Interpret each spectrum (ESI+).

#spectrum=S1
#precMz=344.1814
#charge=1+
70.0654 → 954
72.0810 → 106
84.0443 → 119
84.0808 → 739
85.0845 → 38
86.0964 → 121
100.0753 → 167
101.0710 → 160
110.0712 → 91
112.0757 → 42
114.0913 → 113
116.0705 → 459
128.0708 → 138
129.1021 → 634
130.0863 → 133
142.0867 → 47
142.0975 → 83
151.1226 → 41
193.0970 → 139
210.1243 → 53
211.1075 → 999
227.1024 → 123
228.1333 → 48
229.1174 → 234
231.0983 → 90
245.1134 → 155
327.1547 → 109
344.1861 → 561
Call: Not annotated. It comes off at 0.4 min.

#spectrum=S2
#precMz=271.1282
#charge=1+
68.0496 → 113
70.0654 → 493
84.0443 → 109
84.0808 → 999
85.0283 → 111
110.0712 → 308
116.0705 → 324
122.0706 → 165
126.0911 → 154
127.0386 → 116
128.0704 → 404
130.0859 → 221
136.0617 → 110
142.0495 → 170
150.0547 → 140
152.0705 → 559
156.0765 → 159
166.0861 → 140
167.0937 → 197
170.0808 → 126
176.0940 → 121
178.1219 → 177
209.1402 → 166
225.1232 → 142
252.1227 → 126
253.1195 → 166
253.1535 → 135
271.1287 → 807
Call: Tentative composition C12H19N2O5+. This ion alone may not settle the call. Estimated probability 0.80. It comes off at 0.4 min.

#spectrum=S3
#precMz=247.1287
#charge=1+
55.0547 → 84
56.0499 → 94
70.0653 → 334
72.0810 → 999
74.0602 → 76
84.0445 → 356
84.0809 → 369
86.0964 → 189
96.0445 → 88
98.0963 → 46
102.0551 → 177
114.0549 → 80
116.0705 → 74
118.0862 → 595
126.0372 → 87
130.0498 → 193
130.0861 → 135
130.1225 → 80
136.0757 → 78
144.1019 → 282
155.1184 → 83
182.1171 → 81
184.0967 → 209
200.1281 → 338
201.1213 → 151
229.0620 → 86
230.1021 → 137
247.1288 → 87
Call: C10H19N2O5+; most likely C10H18N2O5 as [M+H]+. No structure assigned. Estimated probability 0.95. It comes off at 0.5 min.
Candidates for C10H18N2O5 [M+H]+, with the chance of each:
  0.49 gamma-glutamylvaline, CC(C)C(NC(=O)CCC(N)C(=O)O)C(=O)O
  0.09 2-amino-5-[[(1S)-1-carboxybutyl]amino]-5-oxopentanoic acid, CCCC(NC(=O)CCC(N)C(=O)O)C(=O)O
  0.05 H-glu-val-oh, CC(C)C(NC(=O)C(N)CCC(=O)O)C(=O)O
  0.37 not listed

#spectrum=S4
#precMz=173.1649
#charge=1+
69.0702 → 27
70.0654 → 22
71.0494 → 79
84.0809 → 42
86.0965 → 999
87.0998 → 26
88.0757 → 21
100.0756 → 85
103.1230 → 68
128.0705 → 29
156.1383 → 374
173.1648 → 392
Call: C9H21N2O+; most likely C9H20N2O as [M+H]+. No structure assigned. Estimated probability 0.99. It comes off at 0.5 min.
Candidates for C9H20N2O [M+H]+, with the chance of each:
  0.11 N-(5-aminopentyl)butanamide, CCCC(=O)NCCCCCN (in silico)
  0.05 N-(5-aminopentyl)-2-methylpropanamide, CC(C)C(=O)NCCCCCN
  0.84 not listed

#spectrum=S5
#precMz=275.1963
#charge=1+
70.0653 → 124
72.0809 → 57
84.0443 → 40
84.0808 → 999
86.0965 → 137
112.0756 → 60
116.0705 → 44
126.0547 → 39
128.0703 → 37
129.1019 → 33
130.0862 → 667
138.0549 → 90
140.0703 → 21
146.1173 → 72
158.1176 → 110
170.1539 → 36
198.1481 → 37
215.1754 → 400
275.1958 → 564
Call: C13H27N2O4+; most likely C13H26N2O4 as [M+H]+. No structure assigned. Estimated probability 0.87. It comes off at 0.5 min.

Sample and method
Sample origin: Mus musculus
Mass spectrometer: Q Exactive
Sample metadata: extract: methanol-water (1:1); method: C18 reverse phase, positive mode, Q Exactive; latitude and longitude as deposited: 42.06 N, 87.67 W; time: post stress; sleep: sleep deprivation; material: stool; treatment: MV; strain: C57BL/6N
Project: ONR Primary - Stool
Repository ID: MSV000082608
